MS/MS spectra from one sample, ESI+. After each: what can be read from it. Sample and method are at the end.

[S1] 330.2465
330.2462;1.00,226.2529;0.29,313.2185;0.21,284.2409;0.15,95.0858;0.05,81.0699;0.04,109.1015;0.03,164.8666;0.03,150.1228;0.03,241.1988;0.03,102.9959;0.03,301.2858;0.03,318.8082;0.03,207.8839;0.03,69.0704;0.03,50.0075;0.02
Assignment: Likely formula C18H35NO2S ([M+H]+, ion C18H36NO2S+). Likely class: Carboxylic acids and derivatives. Confidence 0.87.
Peaks:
  330.2462 C18H36NO2S+ (precursor)
  313.2185 C18H33O2S+ loss of NH3
  284.2409 C17H34NS+ loss of CH2O2
  241.1988 C15H29S+ loss of C3H7NO2
  226.2529 C15H32N+
  109.1015 C8H13+
  95.0858 C7H11+
  81.0699 C6H9+
  69.0704 C5H9+
Chance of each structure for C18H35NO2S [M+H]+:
  CCCCCCCCCCCCCCC1NC(C(=O)O)CS1 (in silico): 22%
  other: 78%

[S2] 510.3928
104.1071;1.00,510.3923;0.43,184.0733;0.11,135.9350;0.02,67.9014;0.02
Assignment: Ion formula C26H57NO6P+; adduct and structure open. Likely class: Glycerophospholipids. Confidence 0.99.
Peaks:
  510.3923 C26H57NO6P+ (precursor)
  184.0733 C5H15NO4P+
  104.1071 C5H14NO+

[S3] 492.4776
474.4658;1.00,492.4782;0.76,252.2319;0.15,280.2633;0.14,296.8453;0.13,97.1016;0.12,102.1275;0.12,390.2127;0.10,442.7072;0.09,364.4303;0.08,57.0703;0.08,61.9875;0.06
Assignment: Tentative composition C32H62NO2+. Confidence 0.79.
Peaks:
  492.4782 C32H62NO2+ (precursor)
  474.4658 C32H60NO+ loss of H2O
  280.2633 C18H34NO+
  252.2319 C16H30NO+
  102.1275 C6H16N+
  97.1016 C7H13+
  57.0703 C4H9+

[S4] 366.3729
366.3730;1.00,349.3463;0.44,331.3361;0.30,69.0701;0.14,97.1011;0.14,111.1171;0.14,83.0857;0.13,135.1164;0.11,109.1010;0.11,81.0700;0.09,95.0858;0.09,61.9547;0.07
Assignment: Ion formula C24H48NO+; adduct and structure open. Likely class: Fatty Acyls. Confidence 1.00.
Peaks:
  366.3730 C24H48NO+ (precursor)
  349.3463 C24H45O+ loss of NH3
  331.3361 C24H43+ loss of H2O + NH3
  135.1164 C10H15+
  111.1171 C8H15+
  109.1010 C8H13+
  97.1011 C7H13+
  95.0858 C7H11+
  83.0857 C6H11+
  81.0700 C6H9+
  69.0701 C5H9+

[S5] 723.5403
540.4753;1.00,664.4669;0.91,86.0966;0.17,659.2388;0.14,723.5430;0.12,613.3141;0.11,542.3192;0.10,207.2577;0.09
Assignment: Lipid SM 34:2;O2 (C39H77N2O6P, [M+Na]+); chains and positions are not fixed. Confidence 0.95.
Peaks:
  723.5430 C39H77N2NaO6P+ (precursor)
  664.4669 C36H68NNaO6P+ loss of C3H9N
  540.4753 C34H63NNaO2+
  86.0966 C5H12N+

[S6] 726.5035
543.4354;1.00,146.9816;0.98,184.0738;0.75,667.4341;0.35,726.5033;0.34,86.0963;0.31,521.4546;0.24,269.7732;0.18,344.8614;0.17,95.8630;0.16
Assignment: Lipid PC 30:1 (C38H74NO8P, [M+Na]+); chains and positions are not fixed. Confidence 0.93.
Peaks:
  726.5033 C38H74NNaO8P+ (precursor)
  667.4341 C35H65NaO8P+ loss of C3H9N
  146.9816 C2H5NaO4P+
  86.0963 C5H12N+

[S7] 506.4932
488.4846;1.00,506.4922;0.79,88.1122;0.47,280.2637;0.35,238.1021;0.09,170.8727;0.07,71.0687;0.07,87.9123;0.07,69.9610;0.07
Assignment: The ion is best explained as C33H64NO2+.
Peaks:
  506.4922 C33H64NO2+ (precursor)
  488.4846 C33H62NO+ loss of H2O
  280.2637 C18H34NO+
  88.1122 C5H14N+

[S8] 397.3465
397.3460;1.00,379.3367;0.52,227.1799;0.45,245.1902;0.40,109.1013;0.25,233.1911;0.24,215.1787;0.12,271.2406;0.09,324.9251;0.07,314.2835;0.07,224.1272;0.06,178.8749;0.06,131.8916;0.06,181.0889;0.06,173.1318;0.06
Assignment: Ion formula C28H45O+; adduct and structure open. Likely class: Steroids and steroid derivatives. Confidence 1.00.
Peaks:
  397.3460 C28H45O+ (precursor)
  379.3367 C28H43+ loss of H2O
  245.1902 C17H25O+
  233.1911 C16H25O+
  227.1799 C17H23+
  215.1787 C16H23+
  173.1318 C13H17+
  109.1013 C8H13+

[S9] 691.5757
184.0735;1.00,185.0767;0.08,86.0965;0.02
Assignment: Likely formula C38H79N2O6P ([M+H]+, ion C38H80N2O6P+). Likely class: Sphingolipids. Confidence 0.94.
Peaks:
  184.0735 C5H15NO4P+

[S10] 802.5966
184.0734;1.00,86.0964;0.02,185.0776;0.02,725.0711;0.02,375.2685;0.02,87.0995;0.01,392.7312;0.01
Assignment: Lipid PC 36:2;O (C44H84NO9P, [M+H]+); chains and positions are not fixed. Confidence 0.92.
Peaks:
  184.0734 C5H15NO4P+

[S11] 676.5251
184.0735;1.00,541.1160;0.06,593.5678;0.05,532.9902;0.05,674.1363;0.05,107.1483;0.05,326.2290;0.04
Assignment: Level 3: PC O-29:1 | C37H74NO7P | [M+H]+.
Peaks:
  184.0735 C5H15NO4P+

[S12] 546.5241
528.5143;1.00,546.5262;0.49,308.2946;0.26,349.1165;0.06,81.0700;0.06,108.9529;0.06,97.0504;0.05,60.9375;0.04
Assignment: Tentative composition C36H68NO2+. Confidence 0.64.
Peaks:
  546.5262 C36H68NO2+ (precursor)
  528.5143 C36H66NO+ loss of H2O
  308.2946 C20H38NO+
  81.0700 C6H9+

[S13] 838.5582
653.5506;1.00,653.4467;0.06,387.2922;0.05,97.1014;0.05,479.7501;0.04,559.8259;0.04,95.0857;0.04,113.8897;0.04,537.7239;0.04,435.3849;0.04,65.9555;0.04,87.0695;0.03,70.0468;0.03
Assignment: PS 40:5, C46H80NO10P, [M+H]+; phosphatidylserine by its class-specific fragments.
Peaks:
  97.1014 C7H13+

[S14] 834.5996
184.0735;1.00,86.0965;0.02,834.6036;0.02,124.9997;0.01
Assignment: Likely formula C48H84NO8P ([M+H]+, ion C48H85NO8P+). Likely class: Glycerophospholipids. Confidence 1.00.
Peaks:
  834.6036 C48H85NO8P+ (precursor)
  184.0735 C5H15NO4P+

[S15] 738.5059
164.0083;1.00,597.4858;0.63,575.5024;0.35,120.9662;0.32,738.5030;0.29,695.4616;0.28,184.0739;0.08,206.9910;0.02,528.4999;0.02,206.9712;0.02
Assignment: Ion formula C39H74NNaO8P+; adduct and structure open. Confidence 0.95.
Peaks:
  738.5030 C39H74NNaO8P+ (precursor)
  695.4616 C37H69NaO8P+ loss of C2H5N
  597.4858 C37H66NaO4+
  164.0083 C2H8NNaO4P+

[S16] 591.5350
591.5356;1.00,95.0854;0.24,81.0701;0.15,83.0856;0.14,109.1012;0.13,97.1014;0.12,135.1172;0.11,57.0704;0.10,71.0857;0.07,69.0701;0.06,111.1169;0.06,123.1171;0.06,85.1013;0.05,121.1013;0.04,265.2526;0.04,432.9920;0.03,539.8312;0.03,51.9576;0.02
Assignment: Likely formula C38H72O5 ([M+H-H2O]+, ion C38H71O4+). Likely class: Glycerolipids. Confidence 0.94.
Peaks:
  591.5356 C38H71O4+ (precursor)
  265.2526 C18H33O+
  135.1172 C10H15+
  123.1171 C9H15+
  121.1013 C9H13+
  111.1169 C8H15+
  109.1012 C8H13+
  97.1014 C7H13+
  95.0854 C7H11+
  85.1013 C6H13+
  83.0856 C6H11+
  81.0701 C6H9+
  71.0857 C5H11+
  69.0701 C5H9+
  57.0704 C4H9+

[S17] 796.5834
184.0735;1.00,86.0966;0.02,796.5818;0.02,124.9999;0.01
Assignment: Tentative composition C45H83NO8P+.
Peaks:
  796.5818 C45H83NO8P+ (precursor)
  184.0735 C5H15NO4P+

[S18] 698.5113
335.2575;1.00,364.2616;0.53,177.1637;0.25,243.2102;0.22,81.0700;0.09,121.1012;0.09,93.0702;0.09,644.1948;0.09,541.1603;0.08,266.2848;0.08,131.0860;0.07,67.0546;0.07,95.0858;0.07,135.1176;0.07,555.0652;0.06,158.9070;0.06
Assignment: Ion formula C39H73NO7P+; adduct and structure open. Likely class: Glycerophospholipids. Confidence 1.00.
Peaks:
  364.2616 C18H39NO4P+
  335.2575 C21H35O3+
  266.2848 C18H36N+
  243.2102 C18H27+
  177.1637 C13H21+
  135.1176 C10H15+
  131.0860 C10H11+
  121.1012 C9H13+
  95.0858 C7H11+
  93.0702 C7H9+
  81.0700 C6H9+
  67.0546 C5H7+

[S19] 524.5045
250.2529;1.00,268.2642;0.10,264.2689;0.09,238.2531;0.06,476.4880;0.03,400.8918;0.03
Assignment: Likely formula C33H65NO3 ([M+H]+, ion C33H66NO3+). Likely class: Sphingolipids. Confidence 0.99.
Peaks:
  268.2642 C17H34NO+
  264.2689 C18H34N+
  250.2529 C17H32N+
  238.2531 C16H32N+

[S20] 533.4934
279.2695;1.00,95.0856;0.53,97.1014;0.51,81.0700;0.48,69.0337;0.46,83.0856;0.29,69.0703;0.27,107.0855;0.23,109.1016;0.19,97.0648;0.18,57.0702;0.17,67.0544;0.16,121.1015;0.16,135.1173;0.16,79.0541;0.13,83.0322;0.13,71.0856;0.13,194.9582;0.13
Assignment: Ion formula C35H65O3+; adduct and structure open. Confidence 0.95.
Peaks:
  279.2695 C19H35O+
  135.1173 C10H15+
  121.1015 C9H13+
  109.1016 C8H13+
  107.0855 C8H11+
  97.1014 C7H13+
  97.0648 C6H9O+
  95.0856 C7H11+
  83.0856 C6H11+
  81.0700 C6H9+
  79.0541 C6H7+
  71.0856 C5H11+
  69.0703 C5H9+
  69.0337 C4H5O+
  67.0544 C5H7+
  57.0702 C4H9+

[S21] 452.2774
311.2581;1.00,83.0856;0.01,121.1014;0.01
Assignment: Ion formula C21H43NO7P+; adduct and structure open. Likely class: Glycerophospholipids. Confidence 1.00.
Peaks:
  311.2581 C19H35O3+

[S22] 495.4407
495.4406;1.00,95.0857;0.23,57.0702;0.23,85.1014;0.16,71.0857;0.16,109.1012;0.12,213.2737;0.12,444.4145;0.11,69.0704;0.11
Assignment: Likely formula C31H60O5 ([M+H-H2O]+, ion C31H59O4+). Likely class: Glycerolipids. Confidence 0.93.
Peaks:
  495.4406 C31H59O4+ (precursor)
  109.1012 C8H13+
  95.0857 C7H11+
  85.1014 C6H13+
  71.0857 C5H11+
  69.0704 C5H9+
  57.0702 C4H9+

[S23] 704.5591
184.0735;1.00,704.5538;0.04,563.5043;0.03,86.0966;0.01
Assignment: Lipid PC O-31:1 (C39H78NO7P, [M+H]+); chains and positions are not fixed. Confidence 0.99.
Peaks:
  704.5538 C39H79NO7P+ (precursor)
  184.0735 C5H15NO4P+

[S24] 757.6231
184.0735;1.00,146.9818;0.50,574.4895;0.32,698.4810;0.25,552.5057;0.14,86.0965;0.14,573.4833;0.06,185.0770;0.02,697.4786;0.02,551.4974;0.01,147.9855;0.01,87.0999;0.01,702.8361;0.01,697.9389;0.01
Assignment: Lipid SM 38:2;O2 (C43H85N2O6P, [M+H]+); chains and positions are not fixed. Confidence 0.99.
Peaks:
  184.0735 C5H15NO4P+
  86.0965 C5H12N+

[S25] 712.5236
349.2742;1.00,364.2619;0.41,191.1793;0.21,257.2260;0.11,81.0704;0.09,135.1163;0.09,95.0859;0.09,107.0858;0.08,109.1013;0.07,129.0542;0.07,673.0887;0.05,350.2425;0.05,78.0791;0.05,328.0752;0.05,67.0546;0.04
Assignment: Ion formula C40H75NO7P+; adduct and structure open. Likely class: Glycerophospholipids. Confidence 0.97.
Peaks:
  364.2619 C18H39NO4P+
  349.2742 C22H37O3+
  257.2260 C19H29+
  191.1793 C14H23+
  135.1163 C10H15+
  129.0542 C6H9O3+
  109.1013 C8H13+
  107.0858 C8H11+
  95.0859 C7H11+
  81.0704 C6H9+

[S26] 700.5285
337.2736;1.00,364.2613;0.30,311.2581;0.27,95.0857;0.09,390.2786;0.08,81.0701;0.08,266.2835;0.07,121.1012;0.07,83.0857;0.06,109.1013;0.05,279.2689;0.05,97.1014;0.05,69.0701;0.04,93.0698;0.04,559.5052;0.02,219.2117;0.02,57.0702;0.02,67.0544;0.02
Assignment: Ion formula C39H75NO7P+; adduct and structure open. Confidence 0.99.
Peaks:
  390.2786 C20H41NO4P+
  364.2613 C18H39NO4P+
  337.2736 C21H37O3+
  311.2581 C19H35O3+
  279.2689 C19H35O+
  266.2835 C18H36N+
  121.1012 C9H13+
  109.1013 C8H13+
  97.1014 C7H13+
  95.0857 C7H11+
  93.0698 C7H9+
  83.0857 C6H11+
  81.0701 C6H9+
  69.0701 C5H9+

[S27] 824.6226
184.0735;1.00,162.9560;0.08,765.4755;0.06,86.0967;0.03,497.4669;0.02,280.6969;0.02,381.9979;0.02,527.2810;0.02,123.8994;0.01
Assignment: Likely formula C47H86NO8P ([M+H]+, ion C47H87NO8P+). Likely class: Glycerophospholipids. Confidence 0.99.
Peaks:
  184.0735 C5H15NO4P+

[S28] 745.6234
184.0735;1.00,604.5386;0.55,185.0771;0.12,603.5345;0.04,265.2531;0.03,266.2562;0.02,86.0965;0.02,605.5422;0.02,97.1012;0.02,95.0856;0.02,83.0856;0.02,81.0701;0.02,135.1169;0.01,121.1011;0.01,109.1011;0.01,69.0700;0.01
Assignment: SM 37:1;O2, C42H85N2O6P, [M+H]+; sphingomyelin by its class-specific fragments. Only the total of carbons and double bonds is known.
Peaks:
  184.0735 C5H15NO4P+

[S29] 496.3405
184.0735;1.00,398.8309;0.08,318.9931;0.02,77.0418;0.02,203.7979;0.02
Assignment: Ion formula C24H51NO7P+; adduct and structure open. Likely class: Glycerophospholipids. Confidence 0.99.
Peaks:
  184.0735 C5H15NO4P+

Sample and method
Sample origin: Homo sapiens
Instrument: Thermo Q Exactive Orbitrap
Study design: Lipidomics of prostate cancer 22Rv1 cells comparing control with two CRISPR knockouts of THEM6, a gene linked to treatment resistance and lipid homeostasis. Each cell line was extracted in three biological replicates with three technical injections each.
Strain: 22Rv1
Material: prostate cancer cells
Genotype: wild type control
Extract: butanol-methanol 1:1
This injection: condition: 22rv1_CTL
Title: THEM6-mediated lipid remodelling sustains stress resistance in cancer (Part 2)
